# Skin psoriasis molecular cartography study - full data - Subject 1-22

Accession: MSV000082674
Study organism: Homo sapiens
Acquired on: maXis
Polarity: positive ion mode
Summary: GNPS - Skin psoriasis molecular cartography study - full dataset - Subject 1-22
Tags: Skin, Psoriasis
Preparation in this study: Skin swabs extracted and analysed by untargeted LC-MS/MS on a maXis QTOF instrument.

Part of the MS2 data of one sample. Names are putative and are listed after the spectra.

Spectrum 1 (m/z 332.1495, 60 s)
(149.0586, 100) C9H9O2+ loss of C9H13NO3
(105.0338, 44) C7H5O+
(89.0590, 31)
(254.8900, 27)
(300.2429, 25)
(185.9483, 21)
(112.1425, 21)
(150.0607, 17)
(289.0238, 17)
Spectrum 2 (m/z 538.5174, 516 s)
(520.5067, 100) C34H66NO2+ loss of H2O
(264.2702, 83) C18H34N+
(521.5175, 41)
(265.2715, 35)
(264.3129, 23)
(252.2721, 16)
(177.1181, 11)
(283.2817, 11)
(522.5132, 11)
(284.2868, 10)
(502.4987, 10) C34H64NO+ loss of 2 H2O
(520.5859, 9)
(282.2779, 9) C18H36NO+
(302.8181, 9)
(249.1966, 8)
(225.1528, 8)
(529.3585, 8)
(406.2594, 8)
(504.7022, 8)
(96.0792, 8)
(133.0840, 8)
(523.5338, 8)
(242.8204, 7)
(299.2999, 7)
(236.2376, 7) C16H30N+
(310.2279, 7)
(400.8084, 7)
(420.7144, 7)
Spectrum 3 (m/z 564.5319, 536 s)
(264.2670, 100) C18H34N+
(546.5197, 63) C36H68NO2+ loss of H2O
(265.2719, 59)
(262.2536, 56) C18H32N+
(547.5256, 31)
(283.2736, 24)
(184.1959, 20)
(282.2809, 20) C18H36NO+
(327.2445, 20)
(284.8134, 19)
(528.5095, 18) C36H66NO+ loss of 2 H2O
(252.2643, 17)
(263.9737, 17)
(397.0167, 17)
(546.6494, 17)
(415.7586, 17)
(498.6956, 16)
(253.2867, 16)
(344.8188, 16)
(294.0508, 15)
(186.8875, 15)
(291.2180, 15)
(397.7935, 15)
(226.9552, 14)
(353.2792, 14)
(520.6768, 14)
(393.8700, 13)
(280.2603, 13)

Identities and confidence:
1 (332.1495): The ion is C18H22NO5+. Confidence 0.92.
2 (538.5174): Level 3: Cer 18:1;O2/16:0 | C34H67NO3 | [M+H]+. Double-bond positions are not determined.
3 (564.5319): [M+H]+ of Cer 36:2;O2, C36H69NO3 (rule-based lipid annotation).
